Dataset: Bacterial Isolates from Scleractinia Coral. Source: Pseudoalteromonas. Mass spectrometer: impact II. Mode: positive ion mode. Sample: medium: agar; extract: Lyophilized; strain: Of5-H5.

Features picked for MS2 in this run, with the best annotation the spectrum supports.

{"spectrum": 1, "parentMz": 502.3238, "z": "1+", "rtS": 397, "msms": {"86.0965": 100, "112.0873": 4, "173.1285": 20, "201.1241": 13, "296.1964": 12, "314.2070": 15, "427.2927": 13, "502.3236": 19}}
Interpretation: Likely formula C23H43N5O7 ([M+H]+, ion C23H44N5O7+). Likely class: Polypeptides.
Peak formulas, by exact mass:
- 86.0965 = C5H12N+
- 112.0873 = C5H10N3+
- 173.1285 = C8H17N2O2+
- 201.1241 = C9H17N2O3+
- 296.1964 = C15H26N3O3+
- 314.2070 = C15H28N3O4+ (loss of C8H16N2O3)
- 427.2927 = C21H39N4O5+ (loss of C2H5NO2)
- 502.3236 = precursor

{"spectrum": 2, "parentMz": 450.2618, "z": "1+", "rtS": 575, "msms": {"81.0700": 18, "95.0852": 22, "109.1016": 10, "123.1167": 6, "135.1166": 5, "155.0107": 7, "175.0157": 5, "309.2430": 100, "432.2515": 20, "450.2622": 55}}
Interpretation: Fragments are those of a lysophosphatidylethanolamine. Mass fits LPE 16:2, C21H40NO7P, as [M+H]+. The chain is known only by its carbons and double bonds.
Peak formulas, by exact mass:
- 81.0700 = C6H9+
- 95.0852 = C7H11+
- 109.1016 = C8H13+
- 123.1167 = C9H15+
- 135.1166 = C10H15+
- 155.0107 = C3H8O5P+
- 175.0157 = C6H8O4P+
- 309.2430 = C19H33O3+ (loss of C2H8NO4P)
- 432.2515 = C21H39NO6P+ (loss of H2O)
- 450.2622 = precursor

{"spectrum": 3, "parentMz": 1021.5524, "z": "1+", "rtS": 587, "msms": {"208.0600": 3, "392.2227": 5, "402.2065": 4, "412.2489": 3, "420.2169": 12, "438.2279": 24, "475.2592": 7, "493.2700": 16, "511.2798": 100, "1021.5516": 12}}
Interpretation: Ion formula C58H77N4O12+; adduct and structure open.
Peak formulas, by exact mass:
- 392.2227 = C25H30NO3+
- 438.2279 = C26H32NO5+
- 511.2798 = C29H39N2O6+
- 1021.5516 = precursor

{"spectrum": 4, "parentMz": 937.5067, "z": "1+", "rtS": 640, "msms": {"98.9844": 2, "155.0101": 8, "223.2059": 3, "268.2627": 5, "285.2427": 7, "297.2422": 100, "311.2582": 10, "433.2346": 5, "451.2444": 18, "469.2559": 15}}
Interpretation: Ion formula C42H83O18P2+; adduct and structure open. Likely class: Glycerophospholipids.
Peak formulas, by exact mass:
- 155.0101 = C3H8O5P+
- 285.2427 = C17H33O3+
- 297.2422 = C18H33O3+
- 311.2582 = C19H35O3+

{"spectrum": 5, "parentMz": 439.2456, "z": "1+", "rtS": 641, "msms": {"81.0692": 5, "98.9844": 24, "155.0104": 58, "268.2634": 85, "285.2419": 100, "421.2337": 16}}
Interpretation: Ion formula C20H40O8P+; adduct and structure open. Likely class: Glycerophospholipids.
Peak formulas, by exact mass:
- 81.0692 = C6H9+
- 98.9844 = H4O4P+
- 155.0104 = C3H8O5P+
- 285.2419 = C17H33O3+ (loss of C3H7O5P)
- 421.2337 = C20H38O7P+ (loss of H2O)

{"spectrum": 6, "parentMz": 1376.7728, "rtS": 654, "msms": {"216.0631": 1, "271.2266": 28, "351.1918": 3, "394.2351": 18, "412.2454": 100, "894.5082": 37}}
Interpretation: Unknown.

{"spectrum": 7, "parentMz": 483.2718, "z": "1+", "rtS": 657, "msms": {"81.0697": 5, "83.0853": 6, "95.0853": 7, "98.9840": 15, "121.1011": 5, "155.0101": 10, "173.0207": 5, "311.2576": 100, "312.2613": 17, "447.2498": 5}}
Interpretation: Ion formula C22H44O9P+; adduct and structure open. Likely class: Glycerophospholipids.
Peak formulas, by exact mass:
- 81.0697 = C6H9+
- 83.0853 = C6H11+
- 95.0853 = C7H11+
- 98.9840 = H4O4P+
- 121.1011 = C9H13+
- 155.0101 = C3H8O5P+
- 173.0207 = C3H10O6P+
- 311.2576 = C19H35O3+ (loss of C3H9O6P)
- 447.2498 = C22H40O7P+ (loss of 2 H2O)

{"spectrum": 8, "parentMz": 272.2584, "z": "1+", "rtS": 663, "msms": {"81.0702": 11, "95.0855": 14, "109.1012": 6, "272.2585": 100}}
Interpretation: Ion formula C16H34NO2+; adduct and structure open.
Peak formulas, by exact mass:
- 81.0702 = C6H9+ (loss of C10H25NO2)
- 95.0855 = C7H11+ (loss of C9H23NO2)
- 109.1012 = C8H13+ (loss of C8H21NO2)
- 272.2585 = precursor

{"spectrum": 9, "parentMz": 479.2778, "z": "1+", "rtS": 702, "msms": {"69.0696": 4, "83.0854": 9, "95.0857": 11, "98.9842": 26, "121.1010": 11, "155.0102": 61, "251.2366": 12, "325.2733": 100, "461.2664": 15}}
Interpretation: Ion formula C23H44O8P+; adduct and structure open. Likely class: Glycerophospholipids.
Peak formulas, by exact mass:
- 69.0696 = C5H9+
- 83.0854 = C6H11+
- 95.0857 = C7H11+
- 98.9842 = H4O4P+
- 121.1010 = C9H13+
- 155.0102 = C3H8O5P+
- 251.2366 = C17H31O+
- 325.2733 = C20H37O3+ (loss of C3H7O5P)
- 461.2664 = C23H42O7P+ (loss of H2O)

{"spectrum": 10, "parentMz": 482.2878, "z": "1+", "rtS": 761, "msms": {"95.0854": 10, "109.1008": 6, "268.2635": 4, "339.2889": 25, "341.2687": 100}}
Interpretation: Ion formula C22H45NO8P+; adduct and structure open. Likely class: Glycerophospholipids.
Peak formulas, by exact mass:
- 95.0854 = C7H11+
- 109.1008 = C8H13+
- 268.2635 = C17H34NO+
- 339.2889 = C21H39O3+ (loss of CH6NO5P)
- 341.2687 = C20H37O4+ (loss of C2H8NO4P)

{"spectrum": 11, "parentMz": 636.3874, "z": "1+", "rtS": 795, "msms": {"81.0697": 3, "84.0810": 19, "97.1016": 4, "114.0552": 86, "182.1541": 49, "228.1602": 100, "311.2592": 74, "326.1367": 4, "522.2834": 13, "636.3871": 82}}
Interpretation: Likely formula C31H58NO10P ([M+H]+, ion C31H59NO10P+). Likely class: Glycerophospholipids.
Possible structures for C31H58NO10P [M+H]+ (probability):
- CCCCCCC=CCCCCCCCC(=O)OCC(O)COP(=O)(O)OCC(NC(=O)CCCCCCCC)C(=O)O (0.45)
- other (0.55)
Peak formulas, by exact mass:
- 84.0810 = C5H10N+
- 114.0552 = C5H8NO2+
- 182.1541 = C11H20NO+
- 228.1602 = C12H22NO3+
- 311.2592 = C19H35O3+
- 522.2834 = C24H45NO9P+ (loss of C7H14O)
- 636.3871 = precursor

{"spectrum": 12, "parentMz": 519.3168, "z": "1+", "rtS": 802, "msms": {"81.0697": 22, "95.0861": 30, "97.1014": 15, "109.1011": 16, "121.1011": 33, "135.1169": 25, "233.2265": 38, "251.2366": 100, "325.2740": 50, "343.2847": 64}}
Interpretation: Likely formula C26H46O10 ([M+H]+, ion C26H47O10+).
Peak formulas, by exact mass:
- 81.0697 = C6H9+
- 95.0861 = C7H11+
- 97.1014 = C7H13+
- 109.1011 = C8H13+
- 121.1011 = C9H13+
- 135.1169 = C10H15+
- 233.2265 = C17H29+
- 251.2366 = C17H31O+
- 325.2740 = C20H37O3+ (loss of C6H10O7)
- 343.2847 = C20H39O4+ (loss of C6H8O6)

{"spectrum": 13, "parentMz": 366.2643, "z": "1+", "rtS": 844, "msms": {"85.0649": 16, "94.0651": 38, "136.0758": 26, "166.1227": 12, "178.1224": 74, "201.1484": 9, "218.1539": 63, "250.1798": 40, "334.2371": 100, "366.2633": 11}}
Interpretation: Likely formula C21H35NO4 ([M+H]+, ion C21H36NO4+).
Peak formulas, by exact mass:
- 85.0649 = C5H9O+
- 94.0651 = C6H8N+
- 136.0758 = C8H10NO+
- 166.1227 = C10H16NO+
- 178.1224 = C11H16NO+ (loss of C10H20O3)
- 201.1484 = C11H21O3+ (loss of C10H15NO)
- 218.1539 = C14H20NO+ (loss of C7H16O3)
- 250.1798 = C15H24NO2+ (loss of C6H12O2)
- 334.2371 = C20H32NO3+ (loss of CH4O)
- 366.2633 = precursor

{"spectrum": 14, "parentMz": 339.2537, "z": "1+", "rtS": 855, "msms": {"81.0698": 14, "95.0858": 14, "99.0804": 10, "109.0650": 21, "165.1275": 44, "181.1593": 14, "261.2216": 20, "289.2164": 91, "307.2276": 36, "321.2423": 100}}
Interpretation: Likely formula C20H34O4 ([M+H]+, ion C20H35O4+).
Peak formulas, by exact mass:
- 81.0698 = C6H9+
- 95.0858 = C7H11+
- 99.0804 = C6H11O+
- 109.0650 = C7H9O+
- 165.1275 = C11H17O+ (loss of C9H18O3)
- 181.1593 = C12H21O+ (loss of C8H14O3)
- 261.2216 = C18H29O+ (loss of C2H6O3)
- 289.2164 = C19H29O2+ (loss of CH6O2)
- 307.2276 = C19H31O3+ (loss of CH4O)
- 321.2423 = C20H33O3+ (loss of H2O)

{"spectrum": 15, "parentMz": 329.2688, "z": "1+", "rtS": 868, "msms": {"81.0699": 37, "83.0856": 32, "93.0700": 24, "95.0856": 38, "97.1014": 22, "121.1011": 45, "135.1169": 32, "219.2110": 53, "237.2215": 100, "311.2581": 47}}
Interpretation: Likely formula C19H36O4 ([M+H]+, ion C19H37O4+).
Peak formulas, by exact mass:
- 81.0699 = C6H9+
- 83.0856 = C6H11+
- 93.0700 = C7H9+
- 95.0856 = C7H11+
- 97.1014 = C7H13+
- 121.1011 = C9H13+
- 135.1169 = C10H15+ (loss of C9H22O4)
- 219.2110 = C16H27+ (loss of C3H10O4)
- 237.2215 = C16H29O+ (loss of C3H8O3)
- 311.2581 = C19H35O3+ (loss of H2O)

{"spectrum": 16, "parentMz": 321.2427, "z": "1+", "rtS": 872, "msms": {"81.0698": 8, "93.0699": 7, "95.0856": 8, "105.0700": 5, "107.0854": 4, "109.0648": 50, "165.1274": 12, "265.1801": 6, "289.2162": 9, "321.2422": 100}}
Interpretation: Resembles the [M+H]+ spectrum of Methyltestosterone (CC12CCC(=O)C=C1CCC1C2CCC2(C)C1CCC2(C)O, m/z 303.2319); the precursor differs by +H2O. 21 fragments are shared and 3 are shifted. Ion formula C20H33O3+. The link is tentative.
Peak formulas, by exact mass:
- 81.0698 = C6H9+
- 93.0699 = C7H9+
- 95.0856 = C7H11+
- 105.0700 = C8H9+
- 107.0854 = C8H11+
- 109.0648 = C7H9O+
- 165.1274 = C11H17O+ (loss of C9H16O2)
- 321.2422 = precursor

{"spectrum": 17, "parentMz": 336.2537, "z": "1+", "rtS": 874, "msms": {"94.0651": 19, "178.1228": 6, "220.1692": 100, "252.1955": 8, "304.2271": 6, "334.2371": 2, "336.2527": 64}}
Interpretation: Likely formula C20H33NO3 ([M+H]+, ion C20H34NO3+).
Peak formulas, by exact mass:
- 94.0651 = C6H8N+
- 178.1228 = C11H16NO+ (loss of C9H18O2)
- 220.1692 = C14H22NO+ (loss of C6H12O2)
- 252.1955 = C15H26NO2+ (loss of C5H8O)
- 304.2271 = C19H30NO2+ (loss of CH4O)
- 336.2527 = precursor

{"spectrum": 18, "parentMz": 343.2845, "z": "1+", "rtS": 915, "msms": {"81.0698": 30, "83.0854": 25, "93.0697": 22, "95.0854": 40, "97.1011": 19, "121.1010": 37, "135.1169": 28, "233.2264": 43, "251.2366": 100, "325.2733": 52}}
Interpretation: Lipid MG 17:1 (C20H38O4, [M+H]+); chains and positions are not fixed.
Peak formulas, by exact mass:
- 81.0698 = C6H9+
- 83.0854 = C6H11+
- 93.0697 = C7H9+
- 95.0854 = C7H11+
- 97.1011 = C7H13+
- 121.1010 = C9H13+
- 135.1169 = C10H15+
- 233.2264 = C17H29+ (loss of C3H10O4)
- 251.2366 = C17H31O+ (loss of C3H8O3)
- 325.2733 = C20H37O3+ (loss of H2O)

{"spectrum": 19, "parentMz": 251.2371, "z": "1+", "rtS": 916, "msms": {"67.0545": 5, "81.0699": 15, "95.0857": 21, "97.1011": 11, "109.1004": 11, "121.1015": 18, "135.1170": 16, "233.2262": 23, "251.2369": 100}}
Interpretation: Ion formula C17H31O+; adduct and structure open. May be an in-source fragment.
Peak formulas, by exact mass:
- 67.0545 = C5H7+ (loss of C12H24O)
- 81.0699 = C6H9+ (loss of C11H22O)
- 95.0857 = C7H11+ (loss of C10H20O)
- 97.1011 = C7H13+ (loss of C10H18O)
- 109.1004 = C8H13+ (loss of C9H18O)
- 121.1015 = C9H13+ (loss of C8H18O)
- 135.1170 = C10H15+ (loss of C7H16O)
- 233.2262 = C17H29+ (loss of H2O)
- 251.2369 = precursor

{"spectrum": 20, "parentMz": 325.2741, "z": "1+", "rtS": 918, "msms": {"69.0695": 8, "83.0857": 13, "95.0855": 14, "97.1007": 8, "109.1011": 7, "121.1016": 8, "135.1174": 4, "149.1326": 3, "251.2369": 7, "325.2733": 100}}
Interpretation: Ion formula C20H37O3+; adduct and structure open. May be an in-source fragment of 18.
Peak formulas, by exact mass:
- 69.0695 = C5H9+
- 83.0857 = C6H11+
- 95.0855 = C7H11+
- 97.1007 = C7H13+
- 109.1011 = C8H13+
- 121.1016 = C9H13+
- 135.1174 = C10H15+ (loss of C10H22O3)
- 149.1326 = C11H17+ (loss of C9H20O3)
- 251.2369 = C17H31O+ (loss of C3H6O2)
- 325.2733 = precursor

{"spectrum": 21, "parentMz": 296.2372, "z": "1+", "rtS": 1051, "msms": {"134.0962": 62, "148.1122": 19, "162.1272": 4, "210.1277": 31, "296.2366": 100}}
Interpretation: Likely formula C21H29N ([M+H]+, ion C21H30N+).
Peak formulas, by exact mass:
- 134.0962 = C9H12N+ (loss of C12H18)
- 148.1122 = C10H14N+ (loss of C11H16)
- 162.1272 = C11H16N+ (loss of C10H14)
- 210.1277 = C15H16N+ (loss of C6H14)
- 296.2366 = precursor

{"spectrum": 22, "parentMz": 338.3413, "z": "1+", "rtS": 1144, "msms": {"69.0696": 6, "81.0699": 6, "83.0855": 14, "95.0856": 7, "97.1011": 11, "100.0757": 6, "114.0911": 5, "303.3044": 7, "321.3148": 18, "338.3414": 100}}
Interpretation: Likely formula C22H43NO ([M+H]+, ion C22H44NO+). Likely class: Fatty Acyls.
Peak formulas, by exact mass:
- 69.0696 = C5H9+
- 81.0699 = C6H9+
- 83.0855 = C6H11+
- 95.0856 = C7H11+
- 97.1011 = C7H13+
- 100.0757 = C5H10NO+
- 114.0911 = C6H12NO+
- 303.3044 = C22H39+ (loss of H2O + NH3)
- 321.3148 = C22H41O+ (loss of NH3)
- 338.3414 = precursor

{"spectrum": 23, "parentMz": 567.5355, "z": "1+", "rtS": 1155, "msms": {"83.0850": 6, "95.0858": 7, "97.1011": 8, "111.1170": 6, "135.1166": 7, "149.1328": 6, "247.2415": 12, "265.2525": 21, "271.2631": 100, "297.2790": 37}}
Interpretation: Ion formula C36H71O4+; adduct and structure open. Likely class: Fatty Acyls.
Peak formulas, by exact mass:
- 83.0850 = C6H11+
- 95.0858 = C7H11+
- 97.1011 = C7H13+
- 111.1170 = C8H15+
- 135.1166 = C10H15+
- 149.1328 = C11H17+
- 247.2415 = C18H31+
- 265.2525 = C18H33O+
- 271.2631 = C17H35O2+
- 297.2790 = C19H37O2+
